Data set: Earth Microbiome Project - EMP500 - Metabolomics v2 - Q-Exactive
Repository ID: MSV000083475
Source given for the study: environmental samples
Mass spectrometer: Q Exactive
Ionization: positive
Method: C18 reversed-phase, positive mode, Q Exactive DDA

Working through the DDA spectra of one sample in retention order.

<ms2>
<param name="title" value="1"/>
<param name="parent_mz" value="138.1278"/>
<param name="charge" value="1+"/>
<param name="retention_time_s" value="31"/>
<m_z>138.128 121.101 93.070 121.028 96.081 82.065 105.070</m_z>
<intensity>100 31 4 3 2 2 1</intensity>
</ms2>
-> The ion is C9H16N+.
Peak formulas, by exact mass: 82.065 C5H8N+; 93.070 C7H9+; 96.081 C6H10N+; 138.128 C9H16N+ (precursor)

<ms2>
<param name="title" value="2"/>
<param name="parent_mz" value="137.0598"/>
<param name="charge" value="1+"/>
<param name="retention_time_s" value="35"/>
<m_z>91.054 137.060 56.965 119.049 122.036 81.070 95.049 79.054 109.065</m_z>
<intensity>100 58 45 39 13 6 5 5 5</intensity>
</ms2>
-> The ion is C8H9O2+.
Peak formulas, by exact mass: 79.054 C6H7+; 81.070 C6H9+; 91.054 C7H7+; 95.049 C6H7O+; 109.065 C7H9O+; 119.049 C8H7O+; 122.036 C7H6O2+•; 137.060 C8H9O2+ (precursor)

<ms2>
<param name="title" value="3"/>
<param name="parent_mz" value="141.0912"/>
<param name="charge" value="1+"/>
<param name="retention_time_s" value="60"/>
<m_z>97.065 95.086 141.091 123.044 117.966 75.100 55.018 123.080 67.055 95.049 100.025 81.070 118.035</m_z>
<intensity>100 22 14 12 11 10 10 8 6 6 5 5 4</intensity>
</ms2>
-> The ion is C8H13O2+.
Peak formulas, by exact mass: 55.018 C3H3O+; 67.055 C5H7+; 81.070 C6H9+; 95.049 C6H7O+; 95.086 C7H11+; 97.065 C6H9O+; 123.080 C8H11O+; 141.091 C8H13O2+ (precursor)

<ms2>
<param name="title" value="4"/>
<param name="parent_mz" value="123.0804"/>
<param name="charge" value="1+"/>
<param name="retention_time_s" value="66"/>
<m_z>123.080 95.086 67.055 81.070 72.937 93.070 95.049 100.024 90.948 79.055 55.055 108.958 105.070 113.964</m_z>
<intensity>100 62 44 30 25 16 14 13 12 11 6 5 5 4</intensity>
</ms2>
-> The ion is C8H11O+.
Peak formulas, by exact mass: 55.055 C4H7+; 67.055 C5H7+; 79.055 C6H7+; 81.070 C6H9+; 93.070 C7H9+; 95.049 C6H7O+; 95.086 C7H11+; 105.070 C8H9+; 123.080 C8H11O+ (precursor)

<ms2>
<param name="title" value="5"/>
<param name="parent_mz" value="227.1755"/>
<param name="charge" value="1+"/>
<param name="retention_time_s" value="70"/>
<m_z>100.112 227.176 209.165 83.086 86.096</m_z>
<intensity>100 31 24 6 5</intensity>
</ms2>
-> The ion is C12H23N2O2+.
Peak formulas, by exact mass: 83.086 C6H11+; 86.096 C5H12N+; 100.112 C6H14N+; 209.165 C12H21N2O+; 227.176 C12H23N2O2+ (precursor)
